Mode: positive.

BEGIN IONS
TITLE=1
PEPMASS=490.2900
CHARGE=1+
104.107 100 C5H14NO+
431.215 44 C19H37NaO7P+
86.097 20 C5H12N+
146.981 16 C2H5NaO4P+
285.241 13
91.931 5
423.246 5
270.839 5
133.977 4
177.990 4
END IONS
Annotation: [M+Na]+ of LPC 14:0, C22H46NO7P; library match, given at the level the spectrum supports. Elutes at 332 s.

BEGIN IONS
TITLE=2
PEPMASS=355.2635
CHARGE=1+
355.264 100 precursor
159.117 32 C12H15+
81.070 22 C6H9+
95.086 16 C7H11+
145.101 11 C11H13+
161.133 11 C12H17+
133.102 11 C10H13+
173.133 11 C13H17+
147.117 10 C11H15+
105.070 9 C8H9+
107.085 8 C8H11+
119.086 8 C9H11+
93.070 8 C7H9+
213.164 7 C16H21+
175.148 7 C13H19+
171.117 6 C13H15+
301.191 5
135.116 5 C10H15+
END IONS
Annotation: The ion is C24H35O2+. Class: Steroids and steroid derivatives. Confidence 1.00. Elutes at 265 s.

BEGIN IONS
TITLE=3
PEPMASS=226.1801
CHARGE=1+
226.180 100 precursor
180.175 97 C12H22N+
163.148 43 C12H19+
81.070 40 C6H9+
95.086 36 C7H11+
83.086 35 C6H11+
90.977 29
97.102 27 C7H13+
121.101 27 C9H13+
107.086 14 C8H11+
220.905 13
57.070 12 C4H9+
93.070 11 C7H9+
71.086 10 C5H11+
111.080 9 C7H11O+
69.070 8 C5H9+
55.055 8 C4H7+
67.055 8 C5H7+
END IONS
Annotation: The ion is C13H24NO2+. Confidence 1.00. Elutes at 253 s.

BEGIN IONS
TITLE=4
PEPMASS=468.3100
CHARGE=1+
184.073 100 C5H15NO4P+
104.107 83 C5H14NO+
86.097 24 C5H12N+
125.000 8 C2H6O4P+
468.308 7 precursor
60.081 3 C3H10N+
285.243 3 C17H33O3+
END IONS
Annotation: [M]+ of LPC 14:0, C22H47NO7P; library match, given at the level the spectrum supports. Elutes at 331 s.

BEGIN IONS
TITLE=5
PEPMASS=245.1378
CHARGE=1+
125.096 100 C8H13O+
97.101 91 C7H13+
245.138 73 precursor
189.112 72 C9H17O4+
83.086 27 C6H11+
107.085 19 C8H11+
55.055 19 C4H7+
67.055 19 C5H7+
57.034 9 C3H5O+
171.102 7 C9H15O3+
79.054 7 C6H7+
135.081 7 C9H11O+
81.070 6 C6H9+
150.933 5
56.910 4
54.041 4
END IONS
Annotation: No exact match. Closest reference: Diethyl 2-methyl-3-oxosuccinate, CCOC(=O)C(=O)C(C)C(=O)OCC ([M+H]+ 203.0914), shifted by +42.0470 (+C3H6). (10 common, 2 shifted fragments) Likely C12H20O5, observed as [M+H]+. The link is tentative. Elutes at 224 s.

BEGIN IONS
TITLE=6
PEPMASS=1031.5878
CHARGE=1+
126.022 100 C2H8NO3S+
480.280 36
462.265 16 C29H36NO4+
337.252 12
813.359 8
493.672 8
358.324 7
534.589 7
199.144 6 C10H19N2O2+
END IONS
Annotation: The ion is C52H91N2O14S2+. Confidence 0.99. Elutes at 223 s.
Structure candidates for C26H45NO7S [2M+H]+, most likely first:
- taurohyocholic acid, CC(CCC(=O)NCCS(=O)(=O)O)C1CCC2C3C(O)C(O)C4CC(O)CCC4(C)C3CCC12C, p=30%
- Taurocholic acid, CC(CCC(=O)NCCS(=O)(=O)O)C1CCC2C3C(O)CC4CC(O)CCC4(C)C3CC(O)C12C, p=9%
- CC(CCC(=O)NCCS(=O)(=O)O)C1CCC2C3C(O)CC4CC(O)CCC4(C)C3(O)CCC12C, p=7%
- other, p=54%

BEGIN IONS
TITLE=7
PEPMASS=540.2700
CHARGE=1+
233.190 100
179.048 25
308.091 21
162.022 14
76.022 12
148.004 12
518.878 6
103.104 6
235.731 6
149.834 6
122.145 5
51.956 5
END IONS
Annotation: Unknown. Elutes at 266 s.

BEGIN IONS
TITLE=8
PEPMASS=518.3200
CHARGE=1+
184.073 100
104.107 63 C5H14NO+
86.097 20 C5H12N+
125.000 4
213.115 4
327.209 3
250.260 3
END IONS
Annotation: The ion is C24H50NNaO7P+. Class: Glycerophospholipids. This ion alone may not settle the call. Confidence 0.94. Elutes at 337 s.

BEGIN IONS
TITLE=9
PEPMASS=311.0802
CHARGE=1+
156.077 100 C6H10N3O2+ from *Nc1cc(OC)nc(OC)n1
311.081 95 precursor
156.011 77 C6H6NO2S+ from *S(=O)(=O)c1ccc(N)cc1
108.044 39 C6H6NO+
245.103 25 C12H13N4O2+
218.023 12 C6H8N3O4S+ from *S(=O)(=O)Nc1cc(OC)nc(OC)n1
173.059 3
230.079 3
68.050 3
154.061 2
92.049 2
157.014 2
END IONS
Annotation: Neutral formula C12H14N4O4S ([M+H]+); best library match Sulfadimethoxine, SMILES COc1cc(NS(=O)(=O)c2ccc(N)cc2)nc(OC)n1. Elutes at 239 s.

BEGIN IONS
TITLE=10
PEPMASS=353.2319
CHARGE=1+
101.060 100 C5H9O2+
111.044 88 C6H7O2+
129.055 58 C6H9O3+
83.049 37 C5H7O+
55.055 28 C4H7+
181.086 27 C10H13O3+
189.164 26 C14H21+
71.086 26 C5H11+
93.070 23 C7H9+
317.211 23 C20H29O3+
147.065 21 C6H11O4+
99.080 19 C6H11O+
91.054 19 C7H7+
119.086 18 C9H11+
157.102 16 C12H13+
173.132 12 C13H17+
121.065 12 C8H9O+
69.070 12 C5H9+
END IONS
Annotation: The ion is C20H33O5+. Confidence 1.00. Elutes at 228 s.

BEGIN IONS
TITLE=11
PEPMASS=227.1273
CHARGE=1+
227.128 100 precursor
125.096 65 C8H13O+
97.101 49 C7H13+
189.112 32 C9H17O4+
67.055 24 C5H7+
55.055 18 C4H7+
107.085 16 C8H11+
83.086 13 C6H11+
109.101 7 C8H13+
90.977 5
135.080 5 C9H11O+
79.054 5 C6H7+
153.092 5 C9H13O2+
171.101 5 C9H15O3+
143.107 4 C8H15O2+
69.070 3 C5H9+
78.002 3
81.070 3 C6H9+
END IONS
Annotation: The ion is C12H19O4+. Confidence 0.99. Elutes at 224 s.

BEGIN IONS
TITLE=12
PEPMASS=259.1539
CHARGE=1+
125.096 100 C8H13O+
97.101 76 C7H13+
189.112 38 C9H17O4+
203.128 30 C10H19O4+
259.154 29 precursor
107.086 27 C8H11+
83.086 21 C6H11+
55.055 18 C4H7+
135.081 16 C9H11O+
153.091 15 C9H13O2+
57.034 14 C3H5O+
171.102 11 C9H15O3+
67.055 10 C5H7+
79.054 8 C6H7+
69.034 6 C4H5O+
93.070 6 C7H9+
81.070 5 C6H9+
157.123 4 C9H17O2+
END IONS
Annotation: Likely formula C13H22O5 ([M+H]+, ion C13H23O5+). Class: Fatty Acyls. Confidence 0.87. Elutes at 217 s.
Structure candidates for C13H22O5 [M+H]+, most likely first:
- COC(=O)CCCCCCCC(=O)OCC1CO1 (in silico), p=5%
- 9-[(3-methyloxiran-2-yl)methoxy]-9-oxononanoic acid, CC1OC1COC(=O)CCCCCCCC(=O)O, p=4%
- 10-(oxiran-2-ylmethoxy)-10-oxodecanoic acid, O=C(O)CCCCCCCCC(=O)OCC1CO1, p=3%
- other, p=88%

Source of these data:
Species: Mus musculus
Instrument: Q Exactive
Preparation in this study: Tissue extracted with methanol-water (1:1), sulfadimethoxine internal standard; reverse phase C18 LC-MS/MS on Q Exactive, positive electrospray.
Sample: material: esophagus; extract: methanol-water (1:1); method: reverse phase C18, positive ESI, Q Exactive
Title: ABX 3D Mouse Plates 1-16
